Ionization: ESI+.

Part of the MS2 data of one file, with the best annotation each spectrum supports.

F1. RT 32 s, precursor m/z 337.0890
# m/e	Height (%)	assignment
337.0889	18	precursor
203.0524	100	C6H12NaO6+
203.0308	3
185.0417	13	C6H10NaO5+
175.0365	36	C8H8NaO3+
157.0259	32	C8H6NaO2+
129.0309	12	C7H6NaO+
Assignment: C14H18NaO8+; most likely C14H18O8 as [M+Na]+. No structure assigned. Class: Organooxygen compounds.
Ranked candidates for C14H18O8 [M+Na]+: Mandelic acid O-Glucopyranoside, O=C(O)C(OC1OC(CO)C(O)C(O)C1O)c1ccccc1, p=46%; not listed, p=54%

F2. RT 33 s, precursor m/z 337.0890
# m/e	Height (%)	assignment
221.0719	14
203.0525	100	C6H12NaO6+
175.0361	17	C8H8NaO3+
157.0259	48	C8H6NaO2+
129.0310	22	C7H6NaO+
71.9414	9
61.0108	11
Assignment: C14H18NaO8+; most likely C14H18O8 as [M+Na]+. No structure assigned. Class: Organooxygen compounds.
Ranked candidates for C14H18O8 [M+Na]+: Mandelic acid O-Glucopyranoside, O=C(O)C(OC1OC(CO)C(O)C(O)C1O)c1ccccc1, p=46%; not listed, p=54%

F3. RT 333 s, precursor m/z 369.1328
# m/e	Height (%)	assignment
313.0702	100	C17H13O6+
Assignment: Ion formula C21H21O6+; adduct and structure open.
Ranked candidates for C21H20O6 [M+H]+: 7-O-Methylluteone, COc1cc2occ(-c3ccc(O)cc3O)c(=O)c2c(O)c1CC=C(C)C, p=14%; Glycycoumarin, COc1c(CC=C(C)C)c(O)cc2oc(=O)c(-c3ccc(O)cc3O)cc12, p=10%; not listed, p=76%

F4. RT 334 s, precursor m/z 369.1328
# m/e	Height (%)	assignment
313.0703	100	C17H13O6+
Assignment: Ion formula C21H21O6+; adduct and structure open.
Ranked candidates for C21H20O6 [M+H]+: 7-O-Methylluteone, COc1cc2occ(-c3ccc(O)cc3O)c(=O)c2c(O)c1CC=C(C)C, p=14%; Glycycoumarin, COc1c(CC=C(C)C)c(O)cc2oc(=O)c(-c3ccc(O)cc3O)cc12, p=10%; not listed, p=76%

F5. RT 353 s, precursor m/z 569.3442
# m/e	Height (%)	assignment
569.3433	11	precursor
551.3329	4
536.3065	5
521.2863	4
509.3230	100	C30H46NaO5+
411.2513	4
Assignment: C32H50NaO7+; most likely C32H50O7 as [M+Na]+. No structure assigned.
Ranked candidates for C32H50O7 [M+Na]+: 12beta-acetoxycimigenol, CC(=O)OC1CC23CC24CCC(O)C(C)(C)C4CCC3C2(C)C(O)C34OC(CC(C)C3C12C)C(C(C)(C)O)O4, p=7%; Picracin, CC(=O)OC(C)(C)C=CC(=O)C(C)(O)C1C(O)CC2(C)C3CC=C4C(CC(O)C(O)C4(C)C)C3(C)CCC12C, p=4%; CC(=O)OC(C)(C)CCC(=O)C(C)(O)C1C(O)CC2(C)C3CC=C4C(CCC(O)C4(C)C)C3(C)C(=O)CC12C (in silico), p=3%; not listed, p=86%

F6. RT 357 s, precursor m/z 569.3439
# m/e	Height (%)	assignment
569.3462	19	precursor
551.3294	16
541.2758	3
536.3077	14
521.2823	3
509.3225	100	C30H46NaO5+
483.2382	3
465.2304	5
Assignment: C32H50NaO7+; most likely C32H50O7 as [M+Na]+. No structure assigned.
Ranked candidates for C32H50O7 [M+Na]+: 12beta-acetoxycimigenol, CC(=O)OC1CC23CC24CCC(O)C(C)(C)C4CCC3C2(C)C(O)C34OC(CC(C)C3C12C)C(C(C)(C)O)O4, p=7%; Picracin, CC(=O)OC(C)(C)C=CC(=O)C(C)(O)C1C(O)CC2(C)C3CC=C4C(CC(O)C(O)C4(C)C)C3(C)CCC12C, p=4%; CC(=O)OC(C)(C)CCC(=O)C(C)(O)C1C(O)CC2(C)C3CC=C4C(CCC(O)C4(C)C)C3(C)C(=O)CC12C (in silico), p=3%; not listed, p=86%

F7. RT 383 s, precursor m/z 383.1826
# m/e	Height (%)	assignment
383.1828	97	precursor
304.2537	8
268.1154	6
229.0469	100	C11H10NaO4+
216.1426	11
216.1186	11
115.0779	5
53.0351	5
Assignment: C21H28NaO5+; most likely C21H28O5 as [M+Na]+. No structure assigned.
Ranked candidates for C21H28O5 [M+Na]+: COc1c(C)c2c(c(O)c1CC=C(C)CCCC(C)C(C)=O)C(=O)OC2, p=48%; COc1c(C)c2c(c(O)c1CC=C(C)CCC=C(C)CCO)C(=O)OC2, p=19%; not listed, p=33%

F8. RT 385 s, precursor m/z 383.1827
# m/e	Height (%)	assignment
383.1826	91	precursor
329.9378	5
229.0468	100	C11H10NaO4+
216.1468	9
216.1218	14
74.0847	4
Assignment: C21H28NaO5+; most likely C21H28O5 as [M+Na]+. No structure assigned.
Ranked candidates for C21H28O5 [M+Na]+: COc1c(C)c2c(c(O)c1CC=C(C)CCCC(C)C(C)=O)C(=O)OC2, p=48%; COc1c(C)c2c(c(O)c1CC=C(C)CCC=C(C)CCO)C(=O)OC2, p=19%; not listed, p=33%

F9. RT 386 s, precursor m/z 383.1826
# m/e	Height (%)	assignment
383.1832	80	precursor
340.7717	4
229.0470	100	C11H10NaO4+
216.1357	26
181.1454	5
Assignment: C21H28NaO5+; most likely C21H28O5 as [M+Na]+. No structure assigned.
Ranked candidates for C21H28O5 [M+Na]+: COc1c(C)c2c(c(O)c1CC=C(C)CCCC(C)C(C)=O)C(=O)OC2, p=46%; COc1c(C)c2c(c(O)c1CC=C(C)CCC=C(C)CCO)C(=O)OC2, p=23%; not listed, p=31%

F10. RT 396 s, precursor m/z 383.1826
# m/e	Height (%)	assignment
383.1826	81	precursor
362.7465	6
229.0466	100	C11H10NaO4+
216.1356	24
216.1111	14	C12H17NaO2+•
189.8733	6
187.2114	8
178.9513	7
75.0110	7
58.9109	6
Assignment: Ion formula C21H28NaO5+; adduct and structure open.
Ranked candidates for C21H28O5 [M+Na]+: COc1c(C)c2c(c(O)c1CC=C(C)CCCC(C)C(C)=O)C(=O)OC2, p=21%; COc1c(C)c2c(c(O)c1CC=C(C)CCC=C(C)CCO)C(=O)OC2, p=8%; not listed, p=71%
